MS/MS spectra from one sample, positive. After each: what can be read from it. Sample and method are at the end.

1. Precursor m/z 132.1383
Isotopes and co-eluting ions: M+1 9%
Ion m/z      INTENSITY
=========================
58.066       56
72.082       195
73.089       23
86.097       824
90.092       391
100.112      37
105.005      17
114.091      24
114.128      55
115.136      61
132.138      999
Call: Ion formula C7H18NO+; adduct and structure open. Class: Organonitrogen compounds. Eluted at 124 s.
Peaks: 58.066 = C3H8N+; 72.082 = C4H10N+; 86.097 = C5H12N+; 90.092 = C4H12NO+; 100.112 = C6H14N+; 114.128 = C7H16N+; 132.138 = C7H18NO+ precursor

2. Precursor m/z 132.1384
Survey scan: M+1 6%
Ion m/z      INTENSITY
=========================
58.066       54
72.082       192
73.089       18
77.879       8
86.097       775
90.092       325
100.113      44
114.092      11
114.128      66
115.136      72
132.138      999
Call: Ion formula C7H18NO+; adduct and structure open. Class: Organonitrogen compounds. Eluted at 165 s.
Peaks: 58.066 = C3H8N+; 72.082 = C4H10N+; 86.097 = C5H12N+; 90.092 = C4H12NO+; 100.113 = C6H14N+; 114.128 = C7H16N+; 132.138 = C7H18NO+ precursor

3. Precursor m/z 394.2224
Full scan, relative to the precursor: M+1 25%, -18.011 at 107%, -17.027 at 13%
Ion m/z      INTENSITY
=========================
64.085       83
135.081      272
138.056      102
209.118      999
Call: [M+NH4]+ of C21H28O6: Bisphenol A bis(2,3-dihydroxypropyl) ether, CC(C)(c1ccc(OCC(O)CO)cc1)c1ccc(OCC(O)CO)cc1. Class: Benzene and substituted derivatives. Eluted at 104 s.
Candidates for C21H28O6 [M+NH4]+, with the chance of each: Bisphenol A bis(2,3-dihydroxypropyl) ether, CC(C)(c1ccc(OCC(O)CO)cc1)c1ccc(OCC(O)CO)cc1, p=0.90; not listed, p=0.10
Peaks: 135.081 = C9H11O+; 209.118 = C12H17O3+ from *C(C)(C)c1ccc(OCC(O)CO)cc1

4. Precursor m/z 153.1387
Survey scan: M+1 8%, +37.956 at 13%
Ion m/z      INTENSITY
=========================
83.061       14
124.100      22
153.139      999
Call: Ion formula C9H17N2+; adduct and structure open. Eluted at 165 s.
Peaks: 83.061 = C4H7N2+; 153.139 = C9H17N2+ precursor

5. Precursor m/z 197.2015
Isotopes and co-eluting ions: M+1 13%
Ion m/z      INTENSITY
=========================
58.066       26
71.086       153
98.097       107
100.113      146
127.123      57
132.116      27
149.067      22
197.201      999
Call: Ion formula C12H25N2+; adduct and structure open. Eluted at 183 s.
Peaks: 58.066 = C3H8N+; 71.086 = C5H11+; 98.097 = C6H12N+; 100.113 = C6H14N+; 127.123 = C7H15N2+; 197.201 = C12H25N2+ precursor

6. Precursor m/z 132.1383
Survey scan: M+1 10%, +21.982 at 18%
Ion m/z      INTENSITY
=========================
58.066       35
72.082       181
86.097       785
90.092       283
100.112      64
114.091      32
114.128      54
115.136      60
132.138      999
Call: Ion formula C7H18NO+; adduct and structure open. Eluted at 83 s.
Peaks: 58.066 = C3H8N+; 72.082 = C4H10N+; 86.097 = C5H12N+; 90.092 = C4H12NO+; 100.112 = C6H14N+; 114.128 = C7H16N+; 132.138 = C7H18NO+ precursor

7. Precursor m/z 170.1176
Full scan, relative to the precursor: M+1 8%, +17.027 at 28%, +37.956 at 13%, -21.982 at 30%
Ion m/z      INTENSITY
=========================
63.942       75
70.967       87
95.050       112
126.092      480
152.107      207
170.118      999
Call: Ion formula C9H16NO2+; adduct and structure open. Eluted at 68 s.
Peaks: 95.050 = C6H7O+; 126.092 = C7H12NO+; 152.107 = C9H14NO+; 170.118 = C9H16NO2+ precursor

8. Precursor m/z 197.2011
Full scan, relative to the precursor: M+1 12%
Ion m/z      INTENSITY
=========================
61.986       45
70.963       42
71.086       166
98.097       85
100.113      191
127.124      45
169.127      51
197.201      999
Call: Ion formula C12H25N2+; adduct and structure open. Eluted at 144 s.
Peaks: 71.086 = C5H11+; 98.097 = C6H12N+; 100.113 = C6H14N+; 127.124 = C7H15N2+; 197.201 = C12H25N2+ precursor

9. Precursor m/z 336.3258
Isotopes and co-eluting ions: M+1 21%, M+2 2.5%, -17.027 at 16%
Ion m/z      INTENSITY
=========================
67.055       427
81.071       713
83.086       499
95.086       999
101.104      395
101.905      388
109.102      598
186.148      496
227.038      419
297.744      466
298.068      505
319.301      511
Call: Ion formula C22H42NO+; adduct and structure open. Eluted at 108 s.
Peaks: 67.055 = C5H7+; 81.071 = C6H9+; 83.086 = C6H11+; 95.086 = C7H11+; 109.102 = C8H13+; 319.301 = C22H39O+

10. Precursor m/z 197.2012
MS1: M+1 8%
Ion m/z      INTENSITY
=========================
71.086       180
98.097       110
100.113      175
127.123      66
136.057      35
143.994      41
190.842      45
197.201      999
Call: Ion formula C12H25N2+; adduct and structure open. Eluted at 99 s.
Peaks: 71.086 = C5H11+; 98.097 = C6H12N+; 100.113 = C6H14N+; 127.123 = C7H15N2+; 197.201 = C12H25N2+ precursor

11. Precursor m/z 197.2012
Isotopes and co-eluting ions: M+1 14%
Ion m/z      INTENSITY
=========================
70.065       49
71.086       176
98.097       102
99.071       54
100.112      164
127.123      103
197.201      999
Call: Ion formula C12H25N2+; adduct and structure open. Eluted at 155 s.
Peaks: 70.065 = C4H8N+; 71.086 = C5H11+; 98.097 = C6H12N+; 100.112 = C6H14N+; 127.123 = C7H15N2+; 197.201 = C12H25N2+ precursor

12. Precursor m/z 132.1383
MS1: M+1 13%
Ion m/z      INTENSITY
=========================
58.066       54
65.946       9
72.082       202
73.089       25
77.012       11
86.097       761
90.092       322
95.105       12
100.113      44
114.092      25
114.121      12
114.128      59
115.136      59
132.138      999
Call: Ion formula C7H18NO+; adduct and structure open. Eluted at 144 s.
Peaks: 58.066 = C3H8N+; 72.082 = C4H10N+; 86.097 = C5H12N+; 90.092 = C4H12NO+; 100.113 = C6H14N+; 114.128 = C7H16N+; 132.138 = C7H18NO+ precursor

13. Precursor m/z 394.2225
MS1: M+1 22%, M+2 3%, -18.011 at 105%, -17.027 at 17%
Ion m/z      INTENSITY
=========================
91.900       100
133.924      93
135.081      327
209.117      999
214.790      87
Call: [M+NH4]+ of C21H28O6: Bisphenol A bis(2,3-dihydroxypropyl) ether, CC(C)(c1ccc(OCC(O)CO)cc1)c1ccc(OCC(O)CO)cc1. Class: Benzene and substituted derivatives. Eluted at 165 s.
Candidates for C21H28O6 [M+NH4]+, with the chance of each: Bisphenol A bis(2,3-dihydroxypropyl) ether, CC(C)(c1ccc(OCC(O)CO)cc1)c1ccc(OCC(O)CO)cc1, p=0.90; not listed, p=0.10
Peaks: 135.081 = C9H11O+; 209.117 = C12H17O3+ from *C(C)(C)c1ccc(OCC(O)CO)cc1

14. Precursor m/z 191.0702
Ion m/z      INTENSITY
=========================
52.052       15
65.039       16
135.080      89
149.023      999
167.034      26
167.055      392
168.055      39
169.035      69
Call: Ion formula C11H11O3+; adduct and structure open. Eluted at 146 s.
Candidates for C11H12O4 [M+H-H2O]+, with the chance of each: 2-propoxycarbonylbenzoic acid, CCCOC(=O)c1ccccc1C(=O)O, p=0.40; not listed, p=0.60
Peaks: 135.080 = C9H11O+; 149.023 = C8H5O3+

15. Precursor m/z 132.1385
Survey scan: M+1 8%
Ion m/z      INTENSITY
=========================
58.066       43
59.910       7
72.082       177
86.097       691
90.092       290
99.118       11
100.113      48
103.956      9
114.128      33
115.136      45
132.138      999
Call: Ion formula C7H18NO+; adduct and structure open. Class: Organonitrogen compounds. Eluted at 174 s.
Peaks: 58.066 = C3H8N+; 72.082 = C4H10N+; 86.097 = C5H12N+; 90.092 = C4H12NO+; 100.113 = C6H14N+; 114.128 = C7H16N+; 132.138 = C7H18NO+ precursor

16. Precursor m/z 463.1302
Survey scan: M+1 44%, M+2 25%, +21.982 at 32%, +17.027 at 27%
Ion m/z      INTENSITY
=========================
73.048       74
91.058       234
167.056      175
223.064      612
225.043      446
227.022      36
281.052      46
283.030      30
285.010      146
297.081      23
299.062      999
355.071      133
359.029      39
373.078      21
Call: Tentative composition C23H22F3N2O3S+. Class: Organooxygen compounds. Eluted at 107 s.
Peaks: 91.058 = C4H11S+; 281.052 = C16H7F2N2O+; 299.062 = C16H13NO3S+•

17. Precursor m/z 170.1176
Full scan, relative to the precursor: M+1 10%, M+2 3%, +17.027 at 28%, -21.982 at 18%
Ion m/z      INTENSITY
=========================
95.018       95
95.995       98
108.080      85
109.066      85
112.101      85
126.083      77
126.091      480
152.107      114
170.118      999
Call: Ion formula C9H16NO2+; adduct and structure open. Eluted at 84 s.
Candidates for C9H15NO2 [M+H]+, with the chance of each: CC1OCC2(CN3CCC2C3)O1, p=0.09; CC1OC(C)(C)C2CCC(=O)N12, p=0.04; not listed, p=0.87
Peaks: 109.066 = C7H9O+; 126.091 = C7H12NO+; 152.107 = C9H14NO+; 170.118 = C9H16NO2+ precursor

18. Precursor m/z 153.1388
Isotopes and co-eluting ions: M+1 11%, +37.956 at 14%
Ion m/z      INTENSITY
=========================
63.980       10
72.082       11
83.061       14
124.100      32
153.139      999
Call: Ion formula C9H17N2+; adduct and structure open. Eluted at 174 s.
Peaks: 72.082 = C4H10N+; 83.061 = C4H7N2+; 153.139 = C9H17N2+ precursor

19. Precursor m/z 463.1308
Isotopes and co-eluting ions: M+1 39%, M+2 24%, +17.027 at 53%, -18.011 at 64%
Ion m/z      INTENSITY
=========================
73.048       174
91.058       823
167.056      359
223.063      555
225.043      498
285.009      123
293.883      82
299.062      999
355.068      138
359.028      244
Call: Tentative composition C23H22F3N2O3S+. Class: Organooxygen compounds. Eluted at 177 s.
Peaks: 91.058 = C4H11S+; 223.063 = C14H9NO2+•; 299.062 = C16H13NO3S+•; 355.068 = C19H14FNO3S+•

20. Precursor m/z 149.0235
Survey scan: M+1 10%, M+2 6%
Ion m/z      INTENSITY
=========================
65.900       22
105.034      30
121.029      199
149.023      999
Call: Ion formula C8H5O3+; adduct and structure open. Eluted at 176 s.
Peaks: 105.034 = C7H5O+; 121.029 = C7H5O2+; 149.023 = C8H5O3+ precursor

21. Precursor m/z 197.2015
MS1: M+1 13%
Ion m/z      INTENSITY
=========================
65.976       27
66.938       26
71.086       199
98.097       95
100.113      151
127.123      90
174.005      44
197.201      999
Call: Ion formula C12H25N2+; adduct and structure open. Eluted at 174 s.
Peaks: 71.086 = C5H11+; 98.097 = C6H12N+; 100.113 = C6H14N+; 127.123 = C7H15N2+; 197.201 = C12H25N2+ precursor

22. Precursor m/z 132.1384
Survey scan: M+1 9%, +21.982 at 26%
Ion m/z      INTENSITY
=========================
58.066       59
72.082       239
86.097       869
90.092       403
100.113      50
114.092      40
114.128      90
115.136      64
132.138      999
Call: Likely formula C7H17NO ([M+H]+, ion C7H18NO+). Class: Organonitrogen compounds. Eluted at 64 s.
Candidates for C7H17NO [M+H]+, with the chance of each: N-methyl-N-propylpropan-1-amine oxide, CCC[N+](C)([O-])CCC (in silico), p=0.13; not listed, p=0.87
Peaks: 58.066 = C3H8N+; 72.082 = C4H10N+; 86.097 = C5H12N+; 90.092 = C4H12NO+; 100.113 = C6H14N+; 114.128 = C7H16N+; 132.138 = C7H18NO+ precursor

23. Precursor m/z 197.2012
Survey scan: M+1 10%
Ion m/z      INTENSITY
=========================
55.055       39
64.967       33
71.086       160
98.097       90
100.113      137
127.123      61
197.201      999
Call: Ion formula C12H25N2+; adduct and structure open. Eluted at 120 s.
Peaks: 55.055 = C4H7+; 71.086 = C5H11+; 98.097 = C6H12N+; 100.113 = C6H14N+; 127.123 = C7H15N2+; 197.201 = C12H25N2+ precursor

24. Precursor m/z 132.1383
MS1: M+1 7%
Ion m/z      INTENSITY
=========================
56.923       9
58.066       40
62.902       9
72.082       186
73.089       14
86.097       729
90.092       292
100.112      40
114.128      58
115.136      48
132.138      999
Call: Ion formula C7H18NO+; adduct and structure open. Class: Organonitrogen compounds. Eluted at 155 s.
Peaks: 58.066 = C3H8N+; 72.082 = C4H10N+; 86.097 = C5H12N+; 90.092 = C4H12NO+; 100.112 = C6H14N+; 114.128 = C7H16N+; 132.138 = C7H18NO+ precursor

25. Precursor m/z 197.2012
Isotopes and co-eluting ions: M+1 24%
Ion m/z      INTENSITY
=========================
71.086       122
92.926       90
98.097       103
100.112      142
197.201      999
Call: Ion formula C12H25N2+; adduct and structure open. Eluted at 75 s.
Peaks: 71.086 = C5H11+; 98.097 = C6H12N+; 100.112 = C6H14N+; 197.201 = C12H25N2+ precursor

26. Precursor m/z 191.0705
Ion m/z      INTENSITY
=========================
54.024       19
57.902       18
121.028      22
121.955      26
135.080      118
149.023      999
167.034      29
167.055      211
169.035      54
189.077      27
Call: Ion formula C11H11O3+; adduct and structure open. Eluted at 175 s.
Candidates for C11H12O4 [M+H-H2O]+, with the chance of each: 2-propoxycarbonylbenzoic acid, CCCOC(=O)c1ccccc1C(=O)O, p=0.40; not listed, p=0.60
Peaks: 135.080 = C9H11O+; 149.023 = C8H5O3+

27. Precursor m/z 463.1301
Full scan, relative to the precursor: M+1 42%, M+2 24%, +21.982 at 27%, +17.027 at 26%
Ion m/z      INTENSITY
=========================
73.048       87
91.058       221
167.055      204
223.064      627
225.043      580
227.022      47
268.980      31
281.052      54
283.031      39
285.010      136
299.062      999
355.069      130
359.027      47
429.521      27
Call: Tentative composition C23H22F3N2O3S+. Class: Organooxygen compounds. Eluted at 98 s.
Peaks: 91.058 = C4H11S+; 281.052 = C16H7F2N2O+; 299.062 = C16H13NO3S+•; 355.069 = C19H10F3N2O2+

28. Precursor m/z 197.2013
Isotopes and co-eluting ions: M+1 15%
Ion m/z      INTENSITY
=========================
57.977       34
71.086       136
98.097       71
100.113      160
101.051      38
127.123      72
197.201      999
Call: Ion formula C12H25N2+; adduct and structure open. Eluted at 165 s.
Peaks: 71.086 = C5H11+; 98.097 = C6H12N+; 100.113 = C6H14N+; 127.123 = C7H15N2+; 197.201 = C12H25N2+ precursor

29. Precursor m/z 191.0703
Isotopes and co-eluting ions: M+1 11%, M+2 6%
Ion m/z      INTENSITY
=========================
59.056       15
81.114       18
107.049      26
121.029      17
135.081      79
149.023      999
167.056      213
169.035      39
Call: Ion formula C11H11O3+; adduct and structure open. Eluted at 165 s.
Peaks: 135.081 = C9H11O+; 149.023 = C8H5O3+

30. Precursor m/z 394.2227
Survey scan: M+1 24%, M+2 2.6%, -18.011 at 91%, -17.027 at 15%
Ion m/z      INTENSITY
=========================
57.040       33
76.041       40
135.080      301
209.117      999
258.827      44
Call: [M+NH4]+ of C21H28O6: Bisphenol A bis(2,3-dihydroxypropyl) ether, CC(C)(c1ccc(OCC(O)CO)cc1)c1ccc(OCC(O)CO)cc1. Class: Benzene and substituted derivatives. Eluted at 183 s.
Candidates for C21H28O6 [M+NH4]+, with the chance of each: Bisphenol A bis(2,3-dihydroxypropyl) ether, CC(C)(c1ccc(OCC(O)CO)cc1)c1ccc(OCC(O)CO)cc1, p=0.90; not listed, p=0.10
Peaks: 135.080 = C9H11O+; 209.117 = C12H17O3+ from *C(C)(C)c1ccc(OCC(O)CO)cc1

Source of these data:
Organism or sample type: Homo sapiens
Instrument: Thermo Scientific Q Exactive Orbitrap
Time: run-in start (before transplantation)
Method: lipidomics positive mode
Clinical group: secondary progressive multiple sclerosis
Material: cerebrospinal fluid
Treatment: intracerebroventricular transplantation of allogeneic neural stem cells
Sample: time group: START
Dataset: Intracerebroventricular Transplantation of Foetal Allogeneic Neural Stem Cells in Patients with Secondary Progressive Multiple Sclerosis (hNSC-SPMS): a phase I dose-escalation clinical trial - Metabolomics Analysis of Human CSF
